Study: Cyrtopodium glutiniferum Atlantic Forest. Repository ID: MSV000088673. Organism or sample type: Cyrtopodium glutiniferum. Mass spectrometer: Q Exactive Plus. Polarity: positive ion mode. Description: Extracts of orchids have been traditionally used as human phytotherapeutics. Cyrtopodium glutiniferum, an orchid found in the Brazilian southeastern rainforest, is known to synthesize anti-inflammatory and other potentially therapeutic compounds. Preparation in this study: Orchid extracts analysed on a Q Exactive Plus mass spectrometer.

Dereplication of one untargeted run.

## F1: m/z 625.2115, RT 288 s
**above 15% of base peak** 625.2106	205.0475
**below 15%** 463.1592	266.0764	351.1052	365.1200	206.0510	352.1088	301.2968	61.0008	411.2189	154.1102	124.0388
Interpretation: Ion C27H38NaO15+, likely [M+Na]+ of C27H38O15; structure open. Estimated probability 0.96.
Structure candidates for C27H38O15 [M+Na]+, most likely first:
  COc1cc(C(O)C(CO)Oc2c(OC)cc(C(O)C(O)CO)cc2OC)ccc1OC1OC(CO)C(O)C(O)C1O (in silico) (0.20)
  none of these (0.80)
Peak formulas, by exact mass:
  m/z 205.0475 C9H10NaO4+
  m/z 411.2189 C25H31O5+
  m/z 463.1592 C21H28NaO10+
  m/z 625.2106 precursor

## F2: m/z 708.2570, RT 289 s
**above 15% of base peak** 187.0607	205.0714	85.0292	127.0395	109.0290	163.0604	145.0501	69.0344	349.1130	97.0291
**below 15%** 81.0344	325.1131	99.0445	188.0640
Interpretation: Ion C26H46NO21+, likely [M+NH4]+ of C26H42O21; structure open. Likely class: Organooxygen compounds. Estimated probability 0.99.
Peak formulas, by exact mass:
  m/z 69.0344 C4H5O+
  m/z 81.0344 C5H5O+
  m/z 85.0292 C4H5O2+
  m/z 97.0291 C5H5O2+
  m/z 99.0445 C5H7O2+
  m/z 109.0290 C6H5O2+
  m/z 127.0395 C6H7O3+
  m/z 145.0501 C6H9O4+
  m/z 163.0604 C6H11O5+
  m/z 187.0607 C8H11O5+
  m/z 205.0714 C8H13O6+

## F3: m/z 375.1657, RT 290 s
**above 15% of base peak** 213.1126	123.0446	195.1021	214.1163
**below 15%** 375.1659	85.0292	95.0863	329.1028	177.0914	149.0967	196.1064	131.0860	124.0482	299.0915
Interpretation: Ion C17H27O9+, likely [M+H]+ of C17H26O9; structure open. Estimated probability 0.96.
Peak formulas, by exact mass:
  m/z 85.0292 C4H5O2+
  m/z 95.0863 C7H11+
  m/z 123.0446 C7H7O2+
  m/z 131.0860 C10H11+
  m/z 149.0967 C10H13O+
  m/z 177.0914 C11H13O2+
  m/z 195.1021 C11H15O3+
  m/z 213.1126 C11H17O4+
  m/z 375.1659 precursor

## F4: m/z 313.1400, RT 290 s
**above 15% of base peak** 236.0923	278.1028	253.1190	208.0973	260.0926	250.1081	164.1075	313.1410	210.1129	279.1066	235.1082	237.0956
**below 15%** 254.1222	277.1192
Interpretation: The ion is C14H21N2O6+. Likely class: Carboxylic acids and derivatives. Estimated probability 0.99.
Peak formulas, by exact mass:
  m/z 164.1075 C10H14NO+
  m/z 208.0973 C11H14NO3+
  m/z 210.1129 C11H16NO3+
  m/z 235.1082 C12H15N2O3+
  m/z 236.0923 C12H14NO4+
  m/z 250.1081 C13H16NO4+
  m/z 253.1190 C12H17N2O4+
  m/z 260.0926 C14H14NO4+
  m/z 277.1192 C14H17N2O4+
  m/z 278.1028 C14H16NO5+
  m/z 313.1410 precursor

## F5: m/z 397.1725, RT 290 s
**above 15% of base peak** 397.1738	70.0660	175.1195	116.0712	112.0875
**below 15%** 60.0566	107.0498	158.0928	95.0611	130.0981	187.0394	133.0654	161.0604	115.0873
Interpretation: Ion C17H25N4O7+, likely [M+H]+ of C17H24N4O7; structure open. Likely class: Carboxylic acids and derivatives. Estimated probability 0.98.
Structure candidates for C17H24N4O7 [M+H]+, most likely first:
  N=C(N)NCCCC(NC(=O)C(O)(CC(=O)O)Cc1ccc(O)cc1)C(=O)O (in silico) (0.18)
  none of these (0.82)
Peak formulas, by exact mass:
  m/z 70.0660 C4H8N+
  m/z 95.0611 C5H7N2+
  m/z 107.0498 C7H7O+
  m/z 112.0875 C5H10N3+
  m/z 115.0873 C5H11N2O+
  m/z 116.0712 C5H10NO2+
  m/z 130.0981 C5H12N3O+
  m/z 133.0654 C9H9O+
  m/z 158.0928 C6H12N3O2+
  m/z 161.0604 C10H9O2+
  m/z 175.1195 C6H15N4O2+
  m/z 187.0394 C11H7O3+
  m/z 397.1738 precursor

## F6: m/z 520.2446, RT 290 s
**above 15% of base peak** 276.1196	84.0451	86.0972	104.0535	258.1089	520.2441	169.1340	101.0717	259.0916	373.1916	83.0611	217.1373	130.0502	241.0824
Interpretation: Ion C21H38N5O8S+, likely [M+H]+ of C21H37N5O8S; structure open. Likely class: Polypeptides. Estimated probability 1.00.
Structure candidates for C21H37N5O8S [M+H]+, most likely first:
  CCC(C)C(N)C(=O)NC(CCSC)C(=O)NC(CCC(N)=O)C(=O)NC(CCC(=O)O)C(=O)O (in silico) (0.13)
  none of these (0.87)
Peak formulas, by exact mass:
  m/z 83.0611 C4H7N2+
  m/z 84.0451 C4H6NO+
  m/z 86.0972 C5H12N+
  m/z 101.0717 C4H9N2O+
  m/z 104.0535 C4H10NS+
  m/z 130.0502 C5H8NO3+
  m/z 169.1340 C9H17N2O+
  m/z 217.1373 C10H21N2OS+
  m/z 241.0824 C10H13N2O5+
  m/z 259.0916 C14H15N2OS+
  m/z 520.2441 precursor

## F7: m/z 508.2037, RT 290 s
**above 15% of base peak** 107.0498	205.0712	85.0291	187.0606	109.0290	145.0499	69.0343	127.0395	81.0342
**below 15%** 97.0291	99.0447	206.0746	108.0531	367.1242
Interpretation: Ion C21H34NO13+, likely [M+NH4]+ of C21H30O13; structure open. Estimated probability 1.00.
Peak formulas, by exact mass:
  m/z 69.0343 C4H5O+
  m/z 81.0342 C5H5O+
  m/z 85.0291 C4H5O2+
  m/z 97.0291 C5H5O2+
  m/z 99.0447 C5H7O2+
  m/z 107.0498 C7H7O+
  m/z 109.0290 C6H5O2+
  m/z 127.0395 C6H7O3+
  m/z 145.0499 C6H9O4+
  m/z 187.0606 C8H11O5+
  m/z 205.0712 C8H13O6+

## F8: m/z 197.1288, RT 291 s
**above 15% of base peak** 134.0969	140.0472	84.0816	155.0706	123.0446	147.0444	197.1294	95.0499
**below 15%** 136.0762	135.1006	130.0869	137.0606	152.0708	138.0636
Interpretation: Ion C10H17N2O2+, likely [M+H]+ of C10H16N2O2; structure open. Likely class: Carboxylic acids and derivatives. Estimated probability 0.97.
Structure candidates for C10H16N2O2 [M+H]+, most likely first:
  alpha-Amino-1H-pyrrole-1-hexanoic acid, NC(CCCCn1cccc1)C(=O)O (0.41)
  Amyclenomycin, NC1C=CC(CCC(N)C(=O)O)C=C1 (0.05)
  none of these (0.54)
Peak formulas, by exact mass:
  m/z 84.0816 C5H10N+
  m/z 95.0499 C6H7O+
  m/z 123.0446 C7H7O2+
  m/z 130.0869 C6H12NO2+
  m/z 134.0969 C9H12N+
  m/z 136.0762 C8H10NO+
  m/z 137.0606 C8H9O2+
  m/z 152.0708 C8H10NO2+
  m/z 197.1294 precursor

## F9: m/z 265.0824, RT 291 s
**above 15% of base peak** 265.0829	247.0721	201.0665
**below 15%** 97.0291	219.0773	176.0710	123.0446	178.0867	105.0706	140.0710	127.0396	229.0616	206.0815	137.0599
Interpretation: The ion is C12H13N2O5+. Estimated probability 0.99.
Peak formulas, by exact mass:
  m/z 97.0291 C5H5O2+
  m/z 105.0706 C8H9+
  m/z 123.0446 C7H7O2+
  m/z 127.0396 C6H7O3+
  m/z 137.0599 C8H9O2+
  m/z 140.0710 C7H10NO2+
  m/z 176.0710 C10H10NO2+
  m/z 178.0867 C10H12NO2+
  m/z 201.0665 C11H9N2O2+
  m/z 206.0815 C11H12NO3+
  m/z 219.0773 C11H11N2O3+
  m/z 229.0616 C12H9N2O3+
  m/z 247.0721 C12H11N2O4+
  m/z 265.0829 precursor

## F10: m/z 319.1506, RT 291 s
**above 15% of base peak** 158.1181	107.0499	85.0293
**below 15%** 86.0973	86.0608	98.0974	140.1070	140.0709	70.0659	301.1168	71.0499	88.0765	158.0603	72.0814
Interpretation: Best ion formula, uncertain: C13H23N2O7+. Estimated probability 0.77.
Peak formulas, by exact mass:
  m/z 70.0659 C4H8N+
  m/z 71.0499 C4H7O+
  m/z 72.0814 C4H10N+
  m/z 85.0293 C4H5O2+
  m/z 86.0608 C4H8NO+
  m/z 86.0973 C5H12N+
  m/z 88.0765 C4H10NO+
  m/z 98.0974 C6H12N+
  m/z 107.0499 C7H7O+
  m/z 140.0709 C7H10NO2+
  m/z 140.1070 C8H14NO+
  m/z 158.0603 C10H8NO+
  m/z 158.1181 C8H16NO2+

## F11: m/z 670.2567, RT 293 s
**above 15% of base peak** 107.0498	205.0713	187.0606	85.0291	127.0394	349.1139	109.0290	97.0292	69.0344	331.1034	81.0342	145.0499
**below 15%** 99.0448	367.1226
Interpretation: Ion C27H44NO18+, likely [M+NH4]+ of C27H40O18; structure open. Likely class: Organooxygen compounds. Estimated probability 0.99.
Peak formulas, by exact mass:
  m/z 69.0344 C4H5O+
  m/z 81.0342 C5H5O+
  m/z 85.0291 C4H5O2+
  m/z 97.0292 C5H5O2+
  m/z 99.0448 C5H7O2+
  m/z 107.0498 C7H7O+
  m/z 109.0290 C6H5O2+
  m/z 127.0394 C6H7O3+
  m/z 145.0499 C6H9O4+
  m/z 187.0606 C8H11O5+
  m/z 205.0713 C8H13O6+
  m/z 331.1034 C14H19O9+
  m/z 349.1139 C14H21O10+

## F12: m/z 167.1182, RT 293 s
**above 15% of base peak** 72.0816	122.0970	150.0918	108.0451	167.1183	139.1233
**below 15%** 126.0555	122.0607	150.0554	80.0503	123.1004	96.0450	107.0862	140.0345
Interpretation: The ion is C9H15N2O+. Estimated probability 0.98.
Structure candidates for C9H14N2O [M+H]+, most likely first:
  NCCCCn1cccc1C=O (in silico) (0.12)
  NCCCCc1ccc(C=O)[nH]1 (in silico) (0.04)
  none of these (0.84)
Peak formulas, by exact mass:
  m/z 72.0816 C4H10N+
  m/z 80.0503 C5H6N+
  m/z 96.0450 C5H6NO+
  m/z 107.0862 C8H11+
  m/z 108.0451 C6H6NO+
  m/z 122.0607 C7H8NO+
  m/z 122.0970 C8H12N+
  m/z 139.1233 C8H15N2+
  m/z 150.0918 C9H12NO+
  m/z 167.1183 precursor

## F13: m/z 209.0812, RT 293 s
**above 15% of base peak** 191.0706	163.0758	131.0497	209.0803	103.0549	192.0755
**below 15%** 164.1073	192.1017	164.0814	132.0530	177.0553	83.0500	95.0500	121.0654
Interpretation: Ion C11H13O4+, likely [M+H]+ of C11H12O4; structure open. Estimated probability 0.91.
Peak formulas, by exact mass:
  m/z 83.0500 C5H7O+
  m/z 95.0500 C6H7O+
  m/z 103.0549 C8H7+
  m/z 121.0654 C8H9O+
  m/z 131.0497 C9H7O+
  m/z 163.0758 C10H11O2+
  m/z 177.0553 C10H9O3+
  m/z 191.0706 C11H11O3+
  m/z 209.0803 precursor

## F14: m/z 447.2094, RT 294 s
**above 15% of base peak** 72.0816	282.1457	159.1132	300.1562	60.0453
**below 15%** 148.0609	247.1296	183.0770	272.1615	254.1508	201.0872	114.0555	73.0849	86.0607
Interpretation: Ion C18H31N4O9+, likely [M+H]+ of C18H30N4O9; structure open. Likely class: Carboxylic acids and derivatives. Estimated probability 1.00.
Structure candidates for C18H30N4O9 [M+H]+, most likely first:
  CC(=O)NC(C)C(=O)NC(CO)C(=O)NC(C(=O)NC(CCC(=O)O)C(=O)O)C(C)C (in silico) (0.14)
  none of these (0.86)
Peak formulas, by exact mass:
  m/z 60.0453 C2H6NO+
  m/z 72.0816 C4H10N+
  m/z 86.0607 C4H8NO+
  m/z 114.0555 C5H8NO2+
  m/z 148.0609 C5H10NO4+
  m/z 159.1132 C7H15N2O2+
  m/z 183.0770 C8H11N2O3+
  m/z 201.0872 C8H13N2O4+
  m/z 247.1296 C10H19N2O5+
  m/z 254.1508 C12H20N3O3+
  m/z 272.1615 C12H22N3O4+
  m/z 282.1457 C13H20N3O4+
  m/z 300.1562 C13H22N3O5+

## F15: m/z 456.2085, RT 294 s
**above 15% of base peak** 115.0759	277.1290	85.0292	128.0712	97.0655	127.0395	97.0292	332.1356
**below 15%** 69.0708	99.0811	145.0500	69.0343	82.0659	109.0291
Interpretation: The ion is C18H34NO12+. Estimated probability 0.99.
Peak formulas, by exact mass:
  m/z 69.0343 C4H5O+
  m/z 69.0708 C5H9+
  m/z 85.0292 C4H5O2+
  m/z 97.0292 C5H5O2+
  m/z 97.0655 C6H9O+
  m/z 99.0811 C6H11O+
  m/z 109.0291 C6H5O2+
  m/z 115.0759 C6H11O2+
  m/z 127.0395 C6H7O3+
  m/z 145.0500 C6H9O4+
  m/z 277.1290 C12H21O7+

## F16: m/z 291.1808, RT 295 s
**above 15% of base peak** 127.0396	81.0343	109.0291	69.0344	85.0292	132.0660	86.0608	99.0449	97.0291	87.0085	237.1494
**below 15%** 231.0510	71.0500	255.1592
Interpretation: Ion C14H27O6+, likely [M+H]+ of C14H26O6; structure open. Estimated probability 0.94.
Peak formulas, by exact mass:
  m/z 69.0344 C4H5O+
  m/z 71.0500 C4H7O+
  m/z 81.0343 C5H5O+
  m/z 85.0292 C4H5O2+
  m/z 87.0085 C3H3O3+
  m/z 97.0291 C5H5O2+
  m/z 99.0449 C5H7O2+
  m/z 109.0291 C6H5O2+
  m/z 127.0396 C6H7O3+
  m/z 237.1494 C14H21O3+

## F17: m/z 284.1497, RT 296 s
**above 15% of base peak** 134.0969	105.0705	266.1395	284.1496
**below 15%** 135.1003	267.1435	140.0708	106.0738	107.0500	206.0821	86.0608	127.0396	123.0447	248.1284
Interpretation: Ion C14H22NO5+, likely [M+H]+ of C14H21NO5; structure open. Estimated probability 0.99.
Peak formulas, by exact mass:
  m/z 86.0608 C4H8NO+
  m/z 105.0705 C8H9+
  m/z 107.0500 C7H7O+
  m/z 123.0447 C7H7O2+
  m/z 127.0396 C6H7O3+
  m/z 134.0969 C9H12N+
  m/z 140.0708 C7H10NO2+
  m/z 206.0821 C11H12NO3+
  m/z 266.1395 C14H20NO4+
  m/z 284.1496 precursor

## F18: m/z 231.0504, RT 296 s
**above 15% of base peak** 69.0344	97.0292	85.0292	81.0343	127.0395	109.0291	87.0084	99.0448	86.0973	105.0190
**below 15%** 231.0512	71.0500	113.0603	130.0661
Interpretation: The ion is best explained as C9H11O7+.
Peak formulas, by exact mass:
  m/z 69.0344 C4H5O+
  m/z 71.0500 C4H7O+
  m/z 81.0343 C5H5O+
  m/z 85.0292 C4H5O2+
  m/z 87.0084 C3H3O3+
  m/z 97.0292 C5H5O2+
  m/z 99.0448 C5H7O2+
  m/z 105.0190 C3H5O4+
  m/z 109.0291 C6H5O2+
  m/z 113.0603 C6H9O2+
  m/z 127.0395 C6H7O3+
  m/z 231.0512 precursor

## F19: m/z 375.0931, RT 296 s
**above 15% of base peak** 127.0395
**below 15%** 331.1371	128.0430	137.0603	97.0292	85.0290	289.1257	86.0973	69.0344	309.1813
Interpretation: Ion C15H19O11+, likely [M+H]+ of C15H18O11; structure open. Estimated probability 0.95.
Structure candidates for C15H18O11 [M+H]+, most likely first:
  Cc1occc(=O)c1OC1OC(COC(=O)CC(=O)O)C(O)C(O)C1O (in silico) (0.20)
  none of these (0.80)
Peak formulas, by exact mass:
  m/z 97.0292 C5H5O2+
  m/z 127.0395 C6H7O3+
  m/z 137.0603 C8H9O2+

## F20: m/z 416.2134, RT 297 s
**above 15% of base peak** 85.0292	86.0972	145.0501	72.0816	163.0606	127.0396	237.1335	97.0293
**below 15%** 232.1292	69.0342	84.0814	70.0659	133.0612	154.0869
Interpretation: The ion is C16H34NO11+. Estimated probability 0.99.
Peak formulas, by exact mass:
  m/z 69.0342 C4H5O+
  m/z 85.0292 C4H5O2+
  m/z 97.0293 C5H5O2+
  m/z 127.0396 C6H7O3+
  m/z 145.0501 C6H9O4+
  m/z 154.0869 C8H12NO2+
  m/z 163.0606 C6H11O5+

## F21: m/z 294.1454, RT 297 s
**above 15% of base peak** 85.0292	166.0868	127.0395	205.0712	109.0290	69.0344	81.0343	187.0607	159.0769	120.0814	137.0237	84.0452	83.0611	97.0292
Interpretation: Ion C14H20N3O4+; neutral C14H19N3O4, RDBE 7; structure open.
Peak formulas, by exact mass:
  m/z 69.0344 C4H5O+
  m/z 81.0343 C5H5O+
  m/z 83.0611 C4H7N2+
  m/z 84.0452 C4H6NO+
  m/z 85.0292 C4H5O2+
  m/z 97.0292 C5H5O2+
  m/z 109.0290 C6H5O2+
  m/z 120.0814 C8H10N+
  m/z 127.0395 C6H7O3+
  m/z 137.0237 C7H5O3+
  m/z 159.0769 C6H11N2O3+
  m/z 166.0868 C9H12NO2+
  m/z 187.0607 C6H9N3O4+•

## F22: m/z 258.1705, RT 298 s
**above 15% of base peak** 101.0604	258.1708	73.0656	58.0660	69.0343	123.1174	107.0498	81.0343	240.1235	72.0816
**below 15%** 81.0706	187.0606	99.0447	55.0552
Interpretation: The ion is C13H24NO4+. Estimated probability 0.99.
Peak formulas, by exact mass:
  m/z 55.0552 C4H7+
  m/z 58.0660 C3H8N+
  m/z 69.0343 C4H5O+
  m/z 72.0816 C4H10N+
  m/z 73.0656 C4H9O+
  m/z 81.0343 C5H5O+
  m/z 81.0706 C6H9+
  m/z 99.0447 C5H7O2+
  m/z 101.0604 C5H9O2+
  m/z 107.0498 C7H7O+
  m/z 123.1174 C9H15+
  m/z 258.1708 precursor

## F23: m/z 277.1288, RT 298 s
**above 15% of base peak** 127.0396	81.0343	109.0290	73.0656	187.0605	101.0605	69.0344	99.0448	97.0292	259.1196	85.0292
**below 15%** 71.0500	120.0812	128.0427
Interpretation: Ion C12H21O7+, likely [M+H]+ of C12H20O7; structure open. Estimated probability 0.95.
Peak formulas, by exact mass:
  m/z 69.0344 C4H5O+
  m/z 71.0500 C4H7O+
  m/z 73.0656 C4H9O+
  m/z 81.0343 C5H5O+
  m/z 85.0292 C4H5O2+
  m/z 97.0292 C5H5O2+
  m/z 99.0448 C5H7O2+
  m/z 101.0605 C5H9O2+
  m/z 109.0290 C6H5O2+
  m/z 127.0396 C6H7O3+
  m/z 187.0605 C8H11O5+
  m/z 259.1196 C12H19O6+

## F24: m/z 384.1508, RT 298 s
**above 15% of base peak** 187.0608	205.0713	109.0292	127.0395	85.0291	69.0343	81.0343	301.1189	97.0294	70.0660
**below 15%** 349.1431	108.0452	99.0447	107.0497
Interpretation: Ion C14H26NO11+, likely [M+NH4]+ of C14H22O11; structure open. Estimated probability 0.93.
Peak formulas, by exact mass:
  m/z 69.0343 C4H5O+
  m/z 81.0343 C5H5O+
  m/z 85.0291 C4H5O2+
  m/z 97.0294 C5H5O2+
  m/z 99.0447 C5H7O2+
  m/z 107.0497 C7H7O+
  m/z 109.0292 C6H5O2+
  m/z 127.0395 C6H7O3+
  m/z 187.0608 C8H11O5+
  m/z 205.0713 C8H13O6+

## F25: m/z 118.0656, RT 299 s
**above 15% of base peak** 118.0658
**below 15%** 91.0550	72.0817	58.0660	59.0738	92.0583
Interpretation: The ion is C8H8N+. Estimated probability 0.98.
Peak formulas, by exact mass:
  m/z 91.0550 C7H7+
  m/z 118.0658 precursor

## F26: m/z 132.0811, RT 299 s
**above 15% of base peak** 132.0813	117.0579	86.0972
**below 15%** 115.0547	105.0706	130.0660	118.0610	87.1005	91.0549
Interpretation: The ion is C9H10N+. Likely class: Indoles and derivatives. Estimated probability 1.00.
Peak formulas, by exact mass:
  m/z 91.0549 C7H7+
  m/z 105.0706 C8H9+
  m/z 115.0547 C9H7+
  m/z 117.0579 C8H7N+•
  m/z 132.0813 precursor

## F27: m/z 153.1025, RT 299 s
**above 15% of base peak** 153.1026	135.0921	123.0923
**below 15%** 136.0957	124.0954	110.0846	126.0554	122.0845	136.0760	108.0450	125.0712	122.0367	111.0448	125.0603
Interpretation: Ion C8H13N2O+, likely [M+H]+ of C8H12N2O; structure open. Estimated probability 0.94.
Structure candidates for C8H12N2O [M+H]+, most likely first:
  2-(3,6-dimethylpyrazin-2-yl)ethanol, Cc1cnc(C)c(CCO)n1 (0.30)
  2-(5,6-dimethylpyrazin-2-yl)ethanol, Cc1ncc(CCO)nc1C (0.07)
  Cc1cnc(CCO)c(C)n1 (in silico) (0.06)
  none of these (0.57)
Peak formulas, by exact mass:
  m/z 108.0450 C6H6NO+
  m/z 123.0923 C7H11N2+
  m/z 125.0712 C6H9N2O+
  m/z 135.0921 C8H11N2+
  m/z 136.0760 C8H10NO+
  m/z 153.1026 precursor

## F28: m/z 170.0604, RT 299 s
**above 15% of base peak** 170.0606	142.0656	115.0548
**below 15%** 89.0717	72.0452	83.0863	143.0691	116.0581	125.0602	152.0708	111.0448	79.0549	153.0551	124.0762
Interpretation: The ion is C11H8NO+. Estimated probability 0.98.
Structure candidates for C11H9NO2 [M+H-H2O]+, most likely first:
  Indoleacrylic acid, O=C(O)C=Cc1c[nH]c2ccccc12 (0.48)
  3-amino-2-naphthoic acid, Nc1cc2ccccc2cc1C(=O)O (0.09)
  none of these (0.43)
Peak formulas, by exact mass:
  m/z 115.0548 C9H7+
  m/z 142.0656 C10H8N+
  m/z 170.0606 precursor

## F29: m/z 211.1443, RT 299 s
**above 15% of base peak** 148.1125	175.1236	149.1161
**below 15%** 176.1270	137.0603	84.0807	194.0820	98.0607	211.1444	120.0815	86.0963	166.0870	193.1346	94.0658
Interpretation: The ion is C11H19N2O2+. Estimated probability 1.00.
Peak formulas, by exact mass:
  m/z 84.0807 C5H10N+
  m/z 98.0607 C5H8NO+
  m/z 137.0603 C8H9O2+
  m/z 148.1125 C10H14N+
  m/z 175.1236 C11H15N2+
  m/z 211.1444 precursor

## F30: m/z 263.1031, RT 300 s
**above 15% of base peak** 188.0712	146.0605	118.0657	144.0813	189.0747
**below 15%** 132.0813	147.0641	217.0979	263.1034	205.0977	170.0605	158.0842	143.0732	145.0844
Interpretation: Ion C13H15N2O4+, likely [M+H]+ of C13H14N2O4; structure open. Likely class: Indoles and derivatives. Estimated probability 0.98.
Structure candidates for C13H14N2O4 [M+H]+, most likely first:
  Konbamidin, O=C(O)CNC(Cc1c[nH]c2ccccc12)C(=O)O (0.30)
  none of these (0.70)
Peak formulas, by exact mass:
  m/z 118.0657 C8H8N+
  m/z 132.0813 C9H10N+
  m/z 144.0813 C10H10N+
  m/z 146.0605 C9H8NO+
  m/z 170.0605 C11H8NO+
  m/z 188.0712 C11H10NO2+
  m/z 205.0977 C11H13N2O2+
  m/z 217.0979 C12H13N2O2+
  m/z 263.1034 precursor

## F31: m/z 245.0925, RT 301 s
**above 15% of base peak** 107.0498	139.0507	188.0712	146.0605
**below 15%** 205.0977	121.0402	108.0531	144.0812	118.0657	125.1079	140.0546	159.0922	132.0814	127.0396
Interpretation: Ion C13H13N2O3+, likely [M+H]+ of C13H12N2O3; structure open. Estimated probability 0.99.
Peak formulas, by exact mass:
  m/z 107.0498 C7H7O+
  m/z 118.0657 C8H8N+
  m/z 121.0402 C6H5N2O+
  m/z 132.0814 C9H10N+
  m/z 139.0507 C6H7N2O2+
  m/z 144.0812 C10H10N+
  m/z 146.0605 C9H8NO+
  m/z 159.0922 C10H11N2+
  m/z 188.0712 C11H10NO2+

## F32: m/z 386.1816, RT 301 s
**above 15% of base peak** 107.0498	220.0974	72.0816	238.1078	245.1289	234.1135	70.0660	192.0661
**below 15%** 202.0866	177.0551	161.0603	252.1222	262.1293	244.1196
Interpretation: Ion C18H28NO8+, likely [M+H]+ of C18H27NO8; structure open. Estimated probability 0.94.
Peak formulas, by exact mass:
  m/z 70.0660 C4H8N+
  m/z 72.0816 C4H10N+
  m/z 107.0498 C7H7O+
  m/z 161.0603 C10H9O2+
  m/z 177.0551 C10H9O3+
  m/z 192.0661 C10H10NO3+
  m/z 202.0866 C12H12NO2+
  m/z 220.0974 C12H14NO3+
  m/z 234.1135 C13H16NO3+
  m/z 238.1078 C12H16NO4+
  m/z 244.1196 C11H18NO5+
  m/z 262.1293 C11H20NO6+

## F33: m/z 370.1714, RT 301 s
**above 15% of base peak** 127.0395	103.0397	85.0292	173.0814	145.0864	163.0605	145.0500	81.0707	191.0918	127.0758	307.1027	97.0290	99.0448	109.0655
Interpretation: Ion C14H28NO10+, likely [M+NH4]+ of C14H24O10; structure open. Estimated probability 0.99.
Peak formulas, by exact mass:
  m/z 81.0707 C6H9+
  m/z 85.0292 C4H5O2+
  m/z 97.0290 C5H5O2+
  m/z 99.0448 C5H7O2+
  m/z 103.0397 C4H7O3+
  m/z 109.0655 C7H9O+
  m/z 127.0395 C6H7O3+
  m/z 127.0758 C7H11O2+
  m/z 145.0500 C6H9O4+
  m/z 145.0864 C7H13O3+
  m/z 163.0605 C6H11O5+
  m/z 173.0814 C8H13O4+
  m/z 191.0918 C8H15O5+
